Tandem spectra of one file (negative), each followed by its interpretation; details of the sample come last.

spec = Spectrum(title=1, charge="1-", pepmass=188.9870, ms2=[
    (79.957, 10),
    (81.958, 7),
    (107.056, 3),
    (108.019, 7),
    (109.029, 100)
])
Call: C6H5O5S-; most likely C6H6O5S as [M-H]-. No structure assigned. Class: Organic sulfuric acids and derivatives. Estimated probability 0.96. Observed at 21 s.
Candidates for C6H6O5S [M-H]-, with the chance of each: Pyrocatechol sulfate, O=S(=O)(O)Oc1ccccc1O: 46%; none of these: 54%
Assigned peaks: 109.029 C6H5O2- (loss of SO3)

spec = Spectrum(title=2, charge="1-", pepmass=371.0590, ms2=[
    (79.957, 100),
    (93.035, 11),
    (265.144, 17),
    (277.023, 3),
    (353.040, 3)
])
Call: C19H15O6S-; most likely C19H16O6S as [M-H]-. No structure assigned. Estimated probability 0.95. Observed at 24 s.
Candidates for C19H16O6S [M-H]-, with the chance of each: 2-[hydroxy-bis(4-hydroxyphenyl)methyl]benzenesulfonic acid, O=S(=O)(O)c1ccccc1C(O)(c1ccc(O)cc1)c1ccc(O)cc1: 29%; O=S(=O)(O)C(Oc1ccccc1)(Oc1ccccc1)Oc1ccccc1 (in silico): 7%; none of these: 64%
Assigned peaks: 93.035 C6H5O-

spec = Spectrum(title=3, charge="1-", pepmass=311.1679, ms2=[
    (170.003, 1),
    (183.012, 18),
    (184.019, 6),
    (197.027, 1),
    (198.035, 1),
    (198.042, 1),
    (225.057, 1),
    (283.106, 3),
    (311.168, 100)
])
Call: The ion is C17H27O3S-. Class: Benzene and substituted derivatives. Possibly formed in the source. Estimated probability 1.00. Observed at 28 s.
Assigned peaks: 183.012 C8H7O3S-; 197.027 C9H9O3S-; 225.057 C11H13O3S- (loss of C6H14); 311.168 precursor

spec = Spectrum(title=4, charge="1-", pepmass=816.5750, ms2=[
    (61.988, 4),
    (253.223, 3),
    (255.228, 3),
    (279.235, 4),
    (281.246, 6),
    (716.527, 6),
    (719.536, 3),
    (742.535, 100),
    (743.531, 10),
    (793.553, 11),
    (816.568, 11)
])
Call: The ion is C44H83NO10P-. Class: Glycerophospholipids. Estimated probability 0.98. Observed at 36 s.
Assigned peaks: 281.246 C18H33O2-; 742.535 C41H77NO8P- (loss of C3H6O2); 816.568 precursor

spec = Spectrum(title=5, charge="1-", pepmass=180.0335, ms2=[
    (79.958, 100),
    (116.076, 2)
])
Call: C5H10NO4S-; most likely C5H11NO4S as [M-H]-. No structure assigned. Estimated probability 0.99. Observed at 39 s.
Candidates for C5H11NO4S [M-H]-, with the chance of each: Acamprosate, CC(=O)NCCCS(=O)(=O)O: 14%; CC(C)C(N)C(=O)S(=O)(=O)O (in silico): 13%; diethylamino(oxo)methanesulfonic acid, CCN(CC)C(=O)S(=O)(=O)O: 7%; none of these: 66%

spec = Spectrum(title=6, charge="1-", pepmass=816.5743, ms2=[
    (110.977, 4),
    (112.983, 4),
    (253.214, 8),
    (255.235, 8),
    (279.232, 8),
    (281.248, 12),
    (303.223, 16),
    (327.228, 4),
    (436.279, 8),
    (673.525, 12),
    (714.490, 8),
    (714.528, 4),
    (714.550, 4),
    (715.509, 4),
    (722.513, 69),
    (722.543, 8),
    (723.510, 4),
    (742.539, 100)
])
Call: The ion is C44H83NO10P-. Class: Glycerophospholipids. Estimated probability 0.98. Observed at 40 s.
Assigned peaks: 255.235 C16H31O2-; 279.232 C18H31O2-; 281.248 C18H33O2-; 714.490 C42H69NO6P-; 722.513 C41H73NO7P- (loss of C3H10O3); 722.543 C42H77NO6P- (loss of C2H6O4); 742.539 C41H77NO8P- (loss of C3H6O2)

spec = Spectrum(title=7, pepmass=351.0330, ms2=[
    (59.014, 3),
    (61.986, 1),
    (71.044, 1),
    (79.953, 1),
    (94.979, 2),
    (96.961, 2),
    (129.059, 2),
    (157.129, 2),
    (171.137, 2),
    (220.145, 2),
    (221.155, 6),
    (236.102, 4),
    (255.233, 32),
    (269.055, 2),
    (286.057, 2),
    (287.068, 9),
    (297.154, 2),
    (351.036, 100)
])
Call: No confident match or formula. Observed at 51 s.

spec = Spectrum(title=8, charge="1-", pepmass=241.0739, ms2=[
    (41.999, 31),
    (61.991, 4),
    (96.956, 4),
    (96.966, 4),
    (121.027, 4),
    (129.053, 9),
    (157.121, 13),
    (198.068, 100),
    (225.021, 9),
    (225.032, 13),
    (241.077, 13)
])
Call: The ion is C12H9N4O2-. Class: Pteridines and derivatives. Estimated probability 1.00. Observed at 52 s.
Assigned peaks: 41.999 CNO-; 198.068 C11H8N3O- (loss of HNCO)

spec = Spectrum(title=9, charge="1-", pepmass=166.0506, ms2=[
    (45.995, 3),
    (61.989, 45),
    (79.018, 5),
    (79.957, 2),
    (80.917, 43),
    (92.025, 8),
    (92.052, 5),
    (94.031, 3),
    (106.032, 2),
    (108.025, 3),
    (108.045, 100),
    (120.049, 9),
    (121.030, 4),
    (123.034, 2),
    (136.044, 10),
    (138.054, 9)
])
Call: The ion is C8H8NO3-. Class: Pyridines and derivatives. Estimated probability 1.00. Observed at 81 s.
Assigned peaks: 79.018 C5H3O- (loss of C3H5NO2); 108.045 C6H6NO- (loss of C2H2O2); 121.030 C7H5O2- (loss of CH3NO)

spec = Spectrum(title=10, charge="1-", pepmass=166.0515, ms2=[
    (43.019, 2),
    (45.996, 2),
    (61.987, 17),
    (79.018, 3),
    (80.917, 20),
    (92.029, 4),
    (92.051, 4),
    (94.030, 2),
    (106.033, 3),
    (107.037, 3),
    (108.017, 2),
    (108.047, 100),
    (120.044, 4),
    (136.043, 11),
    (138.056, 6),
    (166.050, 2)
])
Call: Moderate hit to Pyridoxal, Cc1ncc(CO)c(C=O)c1O; C8H9NO3 as [M-H]-. The formula is firmer than the structure. Compound class: Pyridines and derivatives. Observed at 83 s.
Assigned peaks: 92.051 C6H6N- (loss of C2H2O3); 108.047 C6H6NO- (loss of C2H2O2); 138.056 C7H8NO2- (loss of CO); 166.050 precursor

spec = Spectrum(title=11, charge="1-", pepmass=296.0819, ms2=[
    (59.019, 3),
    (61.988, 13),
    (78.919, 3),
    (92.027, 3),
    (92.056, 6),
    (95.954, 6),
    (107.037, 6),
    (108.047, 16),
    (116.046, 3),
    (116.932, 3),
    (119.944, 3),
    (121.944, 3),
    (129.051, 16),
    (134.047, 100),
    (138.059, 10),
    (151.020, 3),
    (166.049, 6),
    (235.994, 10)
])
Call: The ion is C11H14N5O3S-. Estimated probability 1.00. Observed at 86 s.
Assigned peaks: 107.037 C4H3N4-; 108.047 C6H6NO-; 134.047 C5H4N5-

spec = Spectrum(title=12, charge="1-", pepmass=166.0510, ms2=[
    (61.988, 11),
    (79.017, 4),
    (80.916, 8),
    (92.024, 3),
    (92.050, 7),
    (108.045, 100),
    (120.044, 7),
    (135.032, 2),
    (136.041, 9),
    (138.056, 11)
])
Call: Level 3: C8H9NO3 | [M-H]- | Pyridoxal or isomer | Cc1ncc(CO)c(C=O)c1O. Compound class: Organoheterocyclic compounds > Pyridines and derivatives. Observed at 88 s.
Assigned peaks: 92.050 C6H6N- (loss of C2H2O3); 108.045 C6H6NO- (loss of C2H2O2); 120.044 C7H6NO- (loss of CH2O2); 136.041 C7H6NO2- (loss of CH2O); 138.056 C7H8NO2- (loss of CO)

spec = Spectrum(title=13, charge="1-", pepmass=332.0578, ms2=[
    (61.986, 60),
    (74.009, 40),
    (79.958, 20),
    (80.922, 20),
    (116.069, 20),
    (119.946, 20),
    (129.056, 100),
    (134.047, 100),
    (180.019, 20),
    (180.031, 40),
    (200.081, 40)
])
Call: The ion is C11H15ClN5O3S-. This ion alone may not settle the call. Estimated probability 0.97. Observed at 89 s.
Assigned peaks: 129.056 C6H9O3-; 134.047 C5H4N5-

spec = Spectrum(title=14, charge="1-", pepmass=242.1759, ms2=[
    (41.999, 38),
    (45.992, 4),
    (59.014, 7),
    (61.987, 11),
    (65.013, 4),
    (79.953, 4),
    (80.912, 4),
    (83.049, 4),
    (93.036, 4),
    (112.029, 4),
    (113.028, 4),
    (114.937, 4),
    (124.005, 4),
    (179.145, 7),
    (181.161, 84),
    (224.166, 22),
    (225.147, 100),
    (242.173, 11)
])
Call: The ion is C13H24NO3-. Class: Fatty Acyls. Estimated probability 1.00. Observed at 92 s.
Assigned peaks: 41.999 CNO-; 59.014 C2H3O2-; 179.145 C12H19O- (loss of CH5NO2); 224.166 C13H22NO2- (loss of H2O); 225.147 C13H21O3- (loss of NH3)

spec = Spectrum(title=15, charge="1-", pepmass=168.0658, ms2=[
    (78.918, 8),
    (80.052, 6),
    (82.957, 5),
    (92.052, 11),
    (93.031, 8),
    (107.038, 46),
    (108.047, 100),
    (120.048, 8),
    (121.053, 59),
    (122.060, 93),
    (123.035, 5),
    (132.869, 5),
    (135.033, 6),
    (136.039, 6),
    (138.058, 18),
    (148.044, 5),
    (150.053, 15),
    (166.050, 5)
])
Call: [M-H]-, C8H11NO3, Cc1ncc(CO)c(CO)c1O, pyridoxine [level 2]. (Pyridines and derivatives). Observed at 92 s.
Assigned peaks: 108.047 C6H6NO- (loss of C2H4O2); 122.060 C7H8NO- (loss of CH2O2); 136.039 C7H6NO2- (loss of CH4O)

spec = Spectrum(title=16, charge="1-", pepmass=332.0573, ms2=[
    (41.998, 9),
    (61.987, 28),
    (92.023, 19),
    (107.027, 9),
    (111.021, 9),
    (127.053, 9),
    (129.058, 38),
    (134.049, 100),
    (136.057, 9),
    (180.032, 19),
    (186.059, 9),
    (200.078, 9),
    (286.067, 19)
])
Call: The ion is C11H15ClN5O3S-. This ion alone may not settle the call. Estimated probability 0.94. Observed at 93 s.
Assigned peaks: 41.998 CNO-; 107.027 C4H8ClO-; 111.021 C3H8ClO2-; 134.049 C4H9ClN3-; 200.078 C6H10N5O3-

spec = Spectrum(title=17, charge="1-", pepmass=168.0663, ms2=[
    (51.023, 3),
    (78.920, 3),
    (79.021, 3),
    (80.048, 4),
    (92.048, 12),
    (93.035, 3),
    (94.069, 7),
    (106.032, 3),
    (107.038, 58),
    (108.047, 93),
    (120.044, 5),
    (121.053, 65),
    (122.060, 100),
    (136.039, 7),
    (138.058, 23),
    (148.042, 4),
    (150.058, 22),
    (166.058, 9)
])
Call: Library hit: pyridoxine; C8H11NO3; [M-H]-; Cc1ncc(CO)c(CO)c1O. (Organoheterocyclic compounds / Pyridines and derivatives). Observed at 94 s.
Assigned peaks: 108.047 C6H6NO- (loss of C2H4O2); 120.044 C7H6NO- (loss of CH4O2); 122.060 C7H8NO- (loss of CH2O2); 136.039 C7H6NO2- (loss of CH4O)

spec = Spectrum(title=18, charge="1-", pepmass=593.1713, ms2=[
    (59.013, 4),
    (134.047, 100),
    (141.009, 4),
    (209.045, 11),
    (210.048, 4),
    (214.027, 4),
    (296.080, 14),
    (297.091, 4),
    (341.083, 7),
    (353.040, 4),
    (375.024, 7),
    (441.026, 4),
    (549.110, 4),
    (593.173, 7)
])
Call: The ion is C22H29N10O6S2-. This ion alone may not settle the call. Estimated probability 0.94. Observed at 94 s.

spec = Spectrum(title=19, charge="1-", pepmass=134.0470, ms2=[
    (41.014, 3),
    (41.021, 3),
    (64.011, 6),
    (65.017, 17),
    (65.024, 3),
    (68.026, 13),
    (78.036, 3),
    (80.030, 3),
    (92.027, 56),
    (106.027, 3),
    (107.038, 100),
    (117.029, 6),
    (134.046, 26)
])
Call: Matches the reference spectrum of Adenine. Formula C5H5N5, ion [M-H]-, structure c1nc2c(N)ncnc2[nH]1. Belongs to Imidazopyrimidines. Co-elutes with scan 16, which gives this ion as a fragment: possibly formed in the source. Observed at 96 s.
Assigned peaks: 92.027 C4H2N3- (loss of CH2N2); 134.046 precursor

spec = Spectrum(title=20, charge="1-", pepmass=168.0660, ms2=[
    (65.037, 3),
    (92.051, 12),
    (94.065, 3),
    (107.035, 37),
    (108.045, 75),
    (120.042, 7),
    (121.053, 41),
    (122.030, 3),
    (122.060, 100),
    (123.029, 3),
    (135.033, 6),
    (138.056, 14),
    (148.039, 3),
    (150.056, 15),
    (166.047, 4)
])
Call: Putatively pyridoxine (C8H11NO3, [M-H]-): c1(C)ncc(CO)c(CO)c1O. Belongs to Organoheterocyclic compounds > Pyridines and derivatives. Observed at 96 s.
Assigned peaks: 92.051 C6H6N- (loss of C2H4O3); 94.065 C6H8N- (loss of C2H2O3); 108.045 C6H6NO- (loss of C2H4O2); 122.060 C7H8NO- (loss of CH2O2); 138.056 C7H8NO2- (loss of CH2O); 150.056 C8H8NO2- (loss of H2O)

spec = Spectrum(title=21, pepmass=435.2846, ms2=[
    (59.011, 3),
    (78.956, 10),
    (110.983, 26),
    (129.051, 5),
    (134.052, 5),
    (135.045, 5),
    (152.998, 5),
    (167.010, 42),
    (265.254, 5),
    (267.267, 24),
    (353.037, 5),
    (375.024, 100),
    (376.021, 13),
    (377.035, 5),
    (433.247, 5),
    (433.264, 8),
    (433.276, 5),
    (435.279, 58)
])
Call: Unassigned. Observed at 99 s.

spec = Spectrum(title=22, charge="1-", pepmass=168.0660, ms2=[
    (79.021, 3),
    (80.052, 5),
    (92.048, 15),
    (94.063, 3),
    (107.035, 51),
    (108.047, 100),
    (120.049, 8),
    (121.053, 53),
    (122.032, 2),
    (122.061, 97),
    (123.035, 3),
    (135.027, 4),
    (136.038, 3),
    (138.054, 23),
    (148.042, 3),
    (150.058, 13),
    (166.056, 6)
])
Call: The ion is C8H10NO3-. This ion alone may not settle the call. Estimated probability 0.96. Observed at 101 s.
Assigned peaks: 108.047 C6H6NO- (loss of C2H4O2); 122.061 C7H8NO- (loss of CH2O2)

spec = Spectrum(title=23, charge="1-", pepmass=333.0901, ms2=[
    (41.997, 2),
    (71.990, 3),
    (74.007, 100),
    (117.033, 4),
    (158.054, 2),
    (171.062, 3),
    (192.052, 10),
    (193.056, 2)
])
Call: Putatively Penicillin G (C16H18N2O4S, [M-H]-): C1(N=C(O)Cc2ccccc2)C(=O)N2C1SC(C)(C)C2C(=O)O. (Organic acids and derivatives / Carboxylic acids and derivatives). Observed at 125 s.
Assigned peaks: 71.990 C2H2NS-; 74.007 C2H4NS-; 117.033 C8H5O-

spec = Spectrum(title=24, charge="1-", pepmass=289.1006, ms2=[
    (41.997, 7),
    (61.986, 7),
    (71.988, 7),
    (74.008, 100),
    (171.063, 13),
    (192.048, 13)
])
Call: C15H17N2O2S-; most likely C15H18N2O2S as [M-H]-. No structure assigned. Estimated probability 0.99. Observed at 129 s.
Candidates for C15H18N2O2S [M-H]-, with the chance of each: CC1(C)CN2C(=O)C(NC(=O)Cc3ccccc3)C2S1 (in silico): 20%; none of these: 80%
Assigned peaks: 74.008 C2H4NS-; 192.048 C10H10NOS- (loss of C5H7NO)

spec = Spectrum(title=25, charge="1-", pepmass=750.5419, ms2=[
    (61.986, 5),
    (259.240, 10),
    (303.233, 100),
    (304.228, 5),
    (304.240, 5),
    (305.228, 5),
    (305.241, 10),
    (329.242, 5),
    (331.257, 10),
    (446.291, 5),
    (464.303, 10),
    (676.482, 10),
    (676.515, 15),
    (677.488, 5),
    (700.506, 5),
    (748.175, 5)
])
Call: The ion is C43H77NO7P-. Class: Glycerophospholipids. Estimated probability 0.99. Observed at 139 s.
Assigned peaks: 303.233 C20H31O2-; 304.228 C19H30NO2-; 305.228 C23H29-; 700.506 C42H71NO5P- (loss of CH6O2)

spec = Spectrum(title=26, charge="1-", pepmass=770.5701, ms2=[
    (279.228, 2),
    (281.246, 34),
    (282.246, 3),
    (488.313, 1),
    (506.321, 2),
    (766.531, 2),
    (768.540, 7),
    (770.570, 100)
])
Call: C43H81NO8P-; most likely C43H82NO8P as [M-H]-. No structure assigned. Class: Glycerophospholipids. Estimated probability 0.97. Observed at 142 s.
Assigned peaks: 281.246 C18H33O2-; 282.246 C17H32NO2-; 506.321 C25H49NO7P-; 770.570 precursor

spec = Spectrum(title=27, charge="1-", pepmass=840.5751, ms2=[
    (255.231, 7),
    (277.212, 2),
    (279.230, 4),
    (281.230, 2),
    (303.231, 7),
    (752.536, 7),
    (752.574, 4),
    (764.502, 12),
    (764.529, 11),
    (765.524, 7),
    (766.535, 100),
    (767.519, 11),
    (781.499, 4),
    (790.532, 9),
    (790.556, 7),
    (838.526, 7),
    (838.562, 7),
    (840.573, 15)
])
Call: The ion is C46H83NO10P-. Class: Glycerophospholipids. Estimated probability 0.97. Observed at 142 s.
Assigned peaks: 255.231 C16H31O2-; 279.230 C18H31O2-; 303.231 C20H31O2-; 766.535 C43H77NO8P- (loss of C3H6O2); 767.519 C43H76O9P- (loss of C3H7NO); 781.499 C43H74O10P- (loss of C3H9N); 790.532 C45H77NO8P- (loss of CH6O2); 790.556 C42H81NO10P- (loss of C4H2); 840.573 precursor

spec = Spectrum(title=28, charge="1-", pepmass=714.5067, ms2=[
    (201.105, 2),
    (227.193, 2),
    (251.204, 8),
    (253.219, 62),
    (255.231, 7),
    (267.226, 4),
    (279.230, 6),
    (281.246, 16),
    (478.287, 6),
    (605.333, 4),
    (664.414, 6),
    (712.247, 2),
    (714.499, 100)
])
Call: Level 3: related to PE 33:1, with +C (+12.0000 Da). That gives C39H74NO8P ([M-H]-). The formula is firmer than the structure. Observed at 145 s.
Assigned peaks: 253.219 C16H29O2-; 255.231 C16H31O2-; 279.230 C18H31O2-; 281.246 C18H33O2-

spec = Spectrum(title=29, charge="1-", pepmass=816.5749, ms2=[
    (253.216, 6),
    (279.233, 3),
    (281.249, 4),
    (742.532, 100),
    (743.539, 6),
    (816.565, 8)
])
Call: The ion is C44H83NO10P-. Class: Glycerophospholipids. Estimated probability 0.98. Observed at 145 s.
Assigned peaks: 253.216 C16H29O2-; 281.249 C18H33O2-; 742.532 C41H77NO8P- (loss of C3H6O2)

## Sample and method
Species: Homo sapiens
MS platform: ABI Sciex 6600 TripleTOF
Study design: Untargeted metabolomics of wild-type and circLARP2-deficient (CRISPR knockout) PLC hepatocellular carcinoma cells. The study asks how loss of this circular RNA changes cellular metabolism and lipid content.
Material: Cultured cells
Strain: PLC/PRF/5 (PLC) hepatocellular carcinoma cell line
Genotype: wild type
Sample: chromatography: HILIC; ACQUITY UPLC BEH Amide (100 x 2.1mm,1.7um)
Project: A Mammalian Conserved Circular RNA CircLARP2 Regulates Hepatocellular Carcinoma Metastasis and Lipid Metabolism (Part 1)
